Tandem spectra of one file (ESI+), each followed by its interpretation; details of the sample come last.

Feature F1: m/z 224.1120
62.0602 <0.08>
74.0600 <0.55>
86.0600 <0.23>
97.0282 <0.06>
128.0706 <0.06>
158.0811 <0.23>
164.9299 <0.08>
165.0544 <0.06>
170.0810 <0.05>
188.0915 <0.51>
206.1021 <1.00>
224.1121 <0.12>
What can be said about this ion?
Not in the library, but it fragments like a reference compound (CC(NC(C=O)C(O)C(O)C(O)CO)C(O)O) offset by -30.0106 = -CH2O. Likely C8H17NO6, observed as [M+H]+. Treat the relationship as a lead only. Observed at 37 s.
Peaks:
- m/z 62.0602 C2H8NO+
- m/z 74.0600 C3H8NO+
- m/z 86.0600 C4H8NO+
- m/z 97.0282 C5H5O2+
- m/z 128.0706 C6H10NO2+ loss of C2H8O4
- m/z 158.0811 C7H12NO3+ loss of CH6O3
- m/z 170.0810 C8H12NO3+ loss of 3 H2O
- m/z 188.0915 C8H14NO4+ loss of 2 H2O
- m/z 206.1021 C8H16NO5+ loss of H2O
- m/z 224.1121 C8H18NO6+ precursor

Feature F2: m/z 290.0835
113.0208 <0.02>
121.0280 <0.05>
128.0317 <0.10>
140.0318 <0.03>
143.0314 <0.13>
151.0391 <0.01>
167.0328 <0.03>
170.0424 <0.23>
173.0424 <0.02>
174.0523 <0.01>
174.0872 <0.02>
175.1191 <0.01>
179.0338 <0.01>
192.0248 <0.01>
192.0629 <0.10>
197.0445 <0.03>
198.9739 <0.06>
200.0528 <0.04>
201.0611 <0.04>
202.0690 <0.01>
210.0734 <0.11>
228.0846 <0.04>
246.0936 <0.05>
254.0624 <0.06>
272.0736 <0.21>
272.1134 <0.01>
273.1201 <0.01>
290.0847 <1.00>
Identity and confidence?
Ion C9H17NNaO8+, likely [M+Na]+ of C9H17NO8; structure open. Estimated probability 0.99. Observed at 38 s.
Peaks:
- m/z 113.0208 C3H6NaO3+
- m/z 121.0280 C7H5O2+
- m/z 128.0317 C3H7NNaO3+
- m/z 140.0318 C4H7NNaO3+
- m/z 143.0314 C4H8NaO4+
- m/z 151.0391 C8H7O3+
- m/z 167.0328 C8H7O4+
- m/z 170.0424 C5H9NNaO4+
- m/z 173.0424 C5H10NaO5+
- m/z 197.0445 C9H9O5+ loss of H8NNaO3
- m/z 200.0528 C6H11NNaO5+ loss of C3H6O3
- m/z 201.0611 C5H13O8+ loss of C4H4NNa
- m/z 202.0690 C6H13NNaO5+ loss of C3H4O3
- m/z 210.0734 C8H13NNaO4+ loss of CH4O4
- m/z 228.0846 C8H15NNaO5+ loss of CH2O3
- m/z 272.0736 C9H15NNaO7+ loss of H2O
- m/z 290.0847 C9H17NNaO8+ precursor

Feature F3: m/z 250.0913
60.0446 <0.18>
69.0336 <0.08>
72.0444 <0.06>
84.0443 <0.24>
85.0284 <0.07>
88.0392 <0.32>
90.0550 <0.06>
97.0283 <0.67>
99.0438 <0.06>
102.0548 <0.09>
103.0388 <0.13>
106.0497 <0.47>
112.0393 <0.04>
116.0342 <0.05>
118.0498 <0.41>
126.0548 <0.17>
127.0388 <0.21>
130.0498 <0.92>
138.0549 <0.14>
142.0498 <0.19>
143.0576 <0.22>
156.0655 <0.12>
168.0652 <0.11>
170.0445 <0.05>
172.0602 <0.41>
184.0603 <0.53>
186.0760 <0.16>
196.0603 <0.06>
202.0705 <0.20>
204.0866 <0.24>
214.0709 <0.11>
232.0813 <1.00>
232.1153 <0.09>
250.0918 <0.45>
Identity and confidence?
Ion formula C9H16NO7+; adduct and structure open. Estimated probability 1.00. Observed at 38 s.
Peaks:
- m/z 60.0446 C2H6NO+
- m/z 69.0336 C4H5O+
- m/z 72.0444 C3H6NO+
- m/z 84.0443 C4H6NO+
- m/z 85.0284 C4H5O2+
- m/z 88.0392 C3H6NO2+
- m/z 90.0550 C3H8NO2+
- m/z 97.0283 C5H5O2+
- m/z 99.0438 C5H7O2+
- m/z 102.0548 C4H8NO2+
- m/z 103.0388 C4H7O3+
- m/z 106.0497 C3H8NO3+
- m/z 112.0393 C5H6NO2+
- m/z 116.0342 C4H6NO3+
- m/z 118.0498 C4H8NO3+
- m/z 126.0548 C6H8NO2+
- m/z 127.0388 C6H7O3+
- m/z 130.0498 C5H8NO3+
- m/z 138.0549 C7H8NO2+
- m/z 142.0498 C6H8NO3+
- m/z 156.0655 C7H10NO3+ loss of C2H6O4
- m/z 168.0652 C8H10NO3+ loss of CH6O4
- m/z 170.0445 C7H8NO4+ loss of C2H8O3
- m/z 172.0602 C7H10NO4+ loss of C2H6O3
- m/z 184.0603 C8H10NO4+ loss of CH6O3
- m/z 186.0760 C8H12NO4+ loss of CH2O2 + H2O
- m/z 196.0603 C9H10NO4+ loss of 3 H2O
- m/z 202.0705 C8H12NO5+ loss of CH4O2
- m/z 204.0866 C8H14NO5+ loss of CH2O2
- m/z 214.0709 C9H12NO5+ loss of 2 H2O
- m/z 232.0813 C9H14NO6+ loss of H2O
- m/z 250.0918 C9H16NO7+ precursor

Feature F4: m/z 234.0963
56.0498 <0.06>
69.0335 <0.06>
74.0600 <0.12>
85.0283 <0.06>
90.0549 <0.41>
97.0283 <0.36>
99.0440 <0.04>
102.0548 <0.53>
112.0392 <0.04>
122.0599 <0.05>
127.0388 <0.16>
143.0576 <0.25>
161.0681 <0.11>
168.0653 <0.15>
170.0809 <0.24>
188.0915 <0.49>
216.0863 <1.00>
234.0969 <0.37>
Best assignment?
Ion formula C9H16NO6+; adduct and structure open. Likely class: Carboxylic acids and derivatives. Estimated probability 1.00. Observed at 38 s.
Peaks:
- m/z 56.0498 C3H6N+
- m/z 69.0335 C4H5O+
- m/z 74.0600 C3H8NO+
- m/z 85.0283 C4H5O2+
- m/z 90.0549 C3H8NO2+
- m/z 97.0283 C5H5O2+
- m/z 99.0440 C5H7O2+
- m/z 102.0548 C4H8NO2+
- m/z 112.0392 C5H6NO2+
- m/z 122.0599 C7H8NO+
- m/z 127.0388 C6H7O3+
- m/z 168.0653 C8H10NO3+ loss of CH6O3
- m/z 170.0809 C8H12NO3+ loss of CH2O2 + H2O
- m/z 188.0915 C8H14NO4+ loss of CH2O2
- m/z 216.0863 C9H14NO5+ loss of H2O
- m/z 234.0969 C9H16NO6+ precursor

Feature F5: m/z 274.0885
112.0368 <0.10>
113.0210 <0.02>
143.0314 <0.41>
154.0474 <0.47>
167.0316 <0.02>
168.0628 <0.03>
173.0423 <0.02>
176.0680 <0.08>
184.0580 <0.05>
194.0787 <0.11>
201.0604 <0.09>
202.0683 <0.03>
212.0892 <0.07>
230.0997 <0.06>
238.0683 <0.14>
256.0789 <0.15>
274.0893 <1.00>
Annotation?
Ion formula C9H17NNaO7+; adduct and structure open. Estimated probability 0.99. Observed at 38 s.
Peaks:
- m/z 112.0368 C3H7NNaO2+
- m/z 113.0210 C3H6NaO3+
- m/z 143.0314 C4H8NaO4+
- m/z 154.0474 C5H9NNaO3+
- m/z 167.0316 C6H8NaO4+
- m/z 168.0628 C6H11NNaO3+
- m/z 173.0423 C5H10NaO5+
- m/z 184.0580 C6H11NNaO4+ loss of C3H6O3
- m/z 194.0787 C8H13NNaO3+ loss of CH4O4
- m/z 202.0683 C6H13NNaO5+ loss of C3H4O2
- m/z 212.0892 C8H15NNaO4+ loss of CH2O3
- m/z 230.0997 C8H17NNaO5+ loss of CO2
- m/z 256.0789 C9H15NNaO6+ loss of H2O
- m/z 274.0893 C9H17NNaO7+ precursor

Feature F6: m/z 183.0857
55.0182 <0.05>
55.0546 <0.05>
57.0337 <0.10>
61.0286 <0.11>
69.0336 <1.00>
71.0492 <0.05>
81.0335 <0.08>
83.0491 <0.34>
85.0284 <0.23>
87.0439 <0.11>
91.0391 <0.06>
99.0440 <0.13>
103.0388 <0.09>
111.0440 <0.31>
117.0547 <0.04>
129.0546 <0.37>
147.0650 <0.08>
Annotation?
Level 3: C6H14O6 | [M+H]+ | Mannitol or isomer | OCC(O)C(O)C(O)C(O)CO. Observed at 39 s.
Peaks:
- m/z 55.0182 C3H3O+
- m/z 55.0546 C4H7+
- m/z 57.0337 C3H5O+
- m/z 61.0286 C2H5O2+
- m/z 69.0336 C4H5O+
- m/z 71.0492 C4H7O+
- m/z 81.0335 C5H5O+
- m/z 83.0491 C5H7O+
- m/z 85.0284 C4H5O2+ loss of C2H10O4
- m/z 87.0439 C4H7O2+ loss of C2H8O4
- m/z 91.0391 C3H7O3+ loss of C3H8O3
- m/z 99.0440 C5H7O2+ loss of CH8O4
- m/z 103.0388 C4H7O3+ loss of C2H8O3
- m/z 111.0440 C6H7O2+ loss of H8O4
- m/z 117.0547 C5H9O3+ loss of CH6O3
- m/z 129.0546 C6H9O3+ loss of 3 H2O
- m/z 147.0650 C6H11O4+ loss of 2 H2O

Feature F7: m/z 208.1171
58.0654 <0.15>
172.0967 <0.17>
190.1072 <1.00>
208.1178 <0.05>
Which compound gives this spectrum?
Ion C8H18NO5+, likely [M+H]+ of C8H17NO5; structure open. Estimated probability 1.00. Observed at 39 s.
Peaks:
- m/z 58.0654 C3H8N+
- m/z 172.0967 C8H14NO3+ loss of 2 H2O
- m/z 190.1072 C8H16NO4+ loss of H2O
- m/z 208.1178 C8H18NO5+ precursor

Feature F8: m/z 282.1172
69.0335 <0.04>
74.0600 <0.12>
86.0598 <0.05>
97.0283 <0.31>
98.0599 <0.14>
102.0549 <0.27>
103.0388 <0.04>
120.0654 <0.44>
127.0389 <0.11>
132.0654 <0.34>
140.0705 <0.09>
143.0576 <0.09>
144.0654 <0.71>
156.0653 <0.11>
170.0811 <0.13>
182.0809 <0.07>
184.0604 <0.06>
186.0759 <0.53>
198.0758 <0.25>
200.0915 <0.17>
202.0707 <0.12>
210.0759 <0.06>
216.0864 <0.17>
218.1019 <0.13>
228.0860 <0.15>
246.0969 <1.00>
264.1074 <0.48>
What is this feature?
Ion C10H20NO8+, likely [M+H]+ of C10H19NO8; structure open. Estimated probability 1.00. Observed at 40 s.
Peaks:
- m/z 69.0335 C4H5O+
- m/z 74.0600 C3H8NO+
- m/z 86.0598 C4H8NO+
- m/z 97.0283 C5H5O2+
- m/z 98.0599 C5H8NO+
- m/z 102.0549 C4H8NO2+
- m/z 103.0388 C4H7O3+
- m/z 120.0654 C4H10NO3+
- m/z 127.0389 C6H7O3+
- m/z 132.0654 C5H10NO3+
- m/z 140.0705 C7H10NO2+
- m/z 144.0654 C6H10NO3+
- m/z 156.0653 C7H10NO3+
- m/z 170.0811 C8H12NO3+
- m/z 182.0809 C9H12NO3+
- m/z 184.0604 C8H10NO4+ loss of C2H10O4
- m/z 186.0759 C8H12NO4+ loss of C2H8O4
- m/z 198.0758 C9H12NO4+ loss of CH8O4
- m/z 200.0915 C9H14NO4+ loss of CH6O4
- m/z 202.0707 C8H12NO5+ loss of C2H8O3
- m/z 210.0759 C10H12NO4+ loss of H8O4
- m/z 216.0864 C9H14NO5+ loss of CH6O3
- m/z 218.1019 C9H16NO5+ loss of CH2O2 + H2O
- m/z 228.0860 C10H14NO5+ loss of 3 H2O
- m/z 246.0969 C10H16NO6+ loss of 2 H2O
- m/z 264.1074 C10H18NO7+ loss of H2O
Candidates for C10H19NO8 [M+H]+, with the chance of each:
- CC(O)C(NCC1(O)OCC(O)C(O)C1O)C(=O)O, p=0.09
- CC(O)C(NCC(=O)C(O)C(O)C(O)CO)C(=O)O, p=0.06
- CC(O)C(NC(C=O)C(O)C(O)C(O)CO)C(=O)O (in silico), p=0.06
- N-(1-Deoxy-1-fructosyl)threonine, CC(O)C(NCC1(O)OC(CO)C(O)C1O)C(=O)O, p=0.04
- something else, p=0.75

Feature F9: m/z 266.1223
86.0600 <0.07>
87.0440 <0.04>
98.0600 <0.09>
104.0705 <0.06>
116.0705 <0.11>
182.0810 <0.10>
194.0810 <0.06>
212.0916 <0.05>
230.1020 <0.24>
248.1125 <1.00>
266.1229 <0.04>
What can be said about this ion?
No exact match. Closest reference: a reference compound, O=CC(NCC(O)CO)C(O)C(O)C(O)CO ([M+H]+ 254.1234), shifted by +12.0000 (+C). So [M+H]+ of C10H19NO7. The formula is firmer than the structure. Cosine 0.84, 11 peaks. Observed at 40 s.
Peaks:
- m/z 86.0600 C4H8NO+
- m/z 98.0600 C5H8NO+
- m/z 104.0705 C4H10NO2+
- m/z 116.0705 C5H10NO2+
- m/z 182.0810 C9H12NO3+ loss of CH8O4
- m/z 194.0810 C10H12NO3+ loss of H8O4
- m/z 212.0916 C10H14NO4+ loss of 3 H2O
- m/z 230.1020 C10H16NO5+ loss of 2 H2O
- m/z 248.1125 C10H18NO6+ loss of H2O
- m/z 266.1229 C10H20NO7+ precursor

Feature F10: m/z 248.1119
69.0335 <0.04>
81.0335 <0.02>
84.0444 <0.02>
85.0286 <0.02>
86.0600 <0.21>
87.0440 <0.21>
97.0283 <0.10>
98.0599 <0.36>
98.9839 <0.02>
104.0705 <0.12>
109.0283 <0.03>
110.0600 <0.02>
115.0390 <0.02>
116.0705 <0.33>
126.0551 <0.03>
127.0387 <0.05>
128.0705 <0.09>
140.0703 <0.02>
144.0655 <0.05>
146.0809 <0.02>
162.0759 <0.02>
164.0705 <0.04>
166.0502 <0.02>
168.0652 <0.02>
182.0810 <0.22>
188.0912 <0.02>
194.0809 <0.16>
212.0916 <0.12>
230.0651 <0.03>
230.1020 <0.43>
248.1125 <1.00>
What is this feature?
Ion formula C10H18NO6+; adduct and structure open. Estimated probability 1.00. Co-elutes with F9, which gives this ion as a fragment: possibly formed in the source. Observed at 40 s.
Peaks:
- m/z 69.0335 C4H5O+
- m/z 81.0335 C5H5O+
- m/z 84.0444 C4H6NO+
- m/z 85.0286 C4H5O2+
- m/z 86.0600 C4H8NO+
- m/z 87.0440 C4H7O2+
- m/z 97.0283 C5H5O2+
- m/z 98.0599 C5H8NO+
- m/z 104.0705 C4H10NO2+
- m/z 109.0283 C6H5O2+
- m/z 110.0600 C6H8NO+
- m/z 115.0390 C5H7O3+
- m/z 116.0705 C5H10NO2+
- m/z 126.0551 C6H8NO2+
- m/z 127.0387 C6H7O3+
- m/z 128.0705 C6H10NO2+
- m/z 140.0703 C7H10NO2+
- m/z 144.0655 C6H10NO3+
- m/z 146.0809 C6H12NO3+
- m/z 162.0759 C6H12NO4+ loss of C4H6O2
- m/z 164.0705 C9H10NO2+ loss of CH8O4
- m/z 166.0502 C8H8NO3+ loss of C2H10O3
- m/z 168.0652 C8H10NO3+ loss of C2H8O3
- m/z 182.0810 C9H12NO3+ loss of CH6O3
- m/z 188.0912 C8H14NO4+ loss of C2H4O2
- m/z 194.0809 C10H12NO3+ loss of 3 H2O
- m/z 212.0916 C10H14NO4+ loss of 2 H2O
- m/z 230.1020 C10H16NO5+ loss of H2O
- m/z 248.1125 C10H18NO6+ precursor

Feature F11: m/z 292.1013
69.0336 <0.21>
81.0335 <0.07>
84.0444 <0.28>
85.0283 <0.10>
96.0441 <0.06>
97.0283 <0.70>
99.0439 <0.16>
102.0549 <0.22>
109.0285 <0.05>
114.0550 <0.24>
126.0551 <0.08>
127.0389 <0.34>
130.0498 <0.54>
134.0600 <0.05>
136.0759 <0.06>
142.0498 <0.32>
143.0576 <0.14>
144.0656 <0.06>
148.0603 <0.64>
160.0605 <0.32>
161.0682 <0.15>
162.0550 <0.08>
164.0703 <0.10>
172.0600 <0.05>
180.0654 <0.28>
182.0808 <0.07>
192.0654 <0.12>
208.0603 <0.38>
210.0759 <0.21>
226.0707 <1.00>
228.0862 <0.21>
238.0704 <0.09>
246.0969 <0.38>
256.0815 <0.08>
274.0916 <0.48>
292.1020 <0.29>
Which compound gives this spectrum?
Ion formula C11H18NO8+; adduct and structure open. Estimated probability 1.00. Observed at 40 s.
Peaks:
- m/z 69.0336 C4H5O+
- m/z 81.0335 C5H5O+
- m/z 84.0444 C4H6NO+
- m/z 85.0283 C4H5O2+
- m/z 96.0441 C5H6NO+
- m/z 97.0283 C5H5O2+
- m/z 99.0439 C5H7O2+
- m/z 102.0549 C4H8NO2+
- m/z 109.0285 C6H5O2+
- m/z 114.0550 C5H8NO2+
- m/z 126.0551 C6H8NO2+
- m/z 127.0389 C6H7O3+
- m/z 130.0498 C5H8NO3+
- m/z 134.0600 C8H8NO+
- m/z 136.0759 C8H10NO+
- m/z 142.0498 C6H8NO3+
- m/z 144.0656 C6H10NO3+
- m/z 148.0603 C5H10NO4+
- m/z 160.0605 C6H10NO4+
- m/z 162.0550 C9H8NO2+
- m/z 164.0703 C9H10NO2+
- m/z 172.0600 C7H10NO4+
- m/z 180.0654 C9H10NO3+
- m/z 182.0808 C9H12NO3+
- m/z 192.0654 C10H10NO3+
- m/z 208.0603 C10H10NO4+ loss of CH8O4
- m/z 210.0759 C10H12NO4+ loss of CH6O4
- m/z 226.0707 C10H12NO5+ loss of CH6O3
- m/z 228.0862 C10H14NO5+ loss of CH2O2 + H2O
- m/z 238.0704 C11H12NO5+ loss of 3 H2O
- m/z 246.0969 C10H16NO6+ loss of CH2O2
- m/z 256.0815 C11H14NO6+ loss of 2 H2O
- m/z 274.0916 C11H16NO7+ loss of H2O
- m/z 292.1020 C11H18NO8+ precursor

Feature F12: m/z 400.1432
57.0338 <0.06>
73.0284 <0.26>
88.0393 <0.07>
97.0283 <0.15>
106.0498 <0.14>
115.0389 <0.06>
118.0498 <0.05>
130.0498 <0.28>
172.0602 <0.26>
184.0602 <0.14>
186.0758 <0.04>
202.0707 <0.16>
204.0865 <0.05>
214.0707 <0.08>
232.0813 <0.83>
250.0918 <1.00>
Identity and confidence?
Ion C14H26NO12+, likely [M+H]+ of C14H25NO12; structure open. Estimated probability 0.99. Observed at 40 s.
Peaks:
- m/z 57.0338 C3H5O+
- m/z 73.0284 C3H5O2+
- m/z 88.0393 C3H6NO2+
- m/z 97.0283 C5H5O2+
- m/z 106.0498 C3H8NO3+
- m/z 115.0389 C5H7O3+
- m/z 118.0498 C4H8NO3+
- m/z 130.0498 C5H8NO3+
- m/z 172.0602 C7H10NO4+
- m/z 184.0602 C8H10NO4+
- m/z 186.0758 C8H12NO4+
- m/z 202.0707 C8H12NO5+
- m/z 204.0865 C8H14NO5+
- m/z 214.0707 C9H12NO5+
- m/z 232.0813 C9H14NO6+
- m/z 250.0918 C9H16NO7+

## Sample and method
Organism or sample type: Varecia variegata
Acquired on: Q Exactive
Extract: 50% methanol
Method: LC-MS/MS, Q Exactive, DDA
Material: feces
Dataset: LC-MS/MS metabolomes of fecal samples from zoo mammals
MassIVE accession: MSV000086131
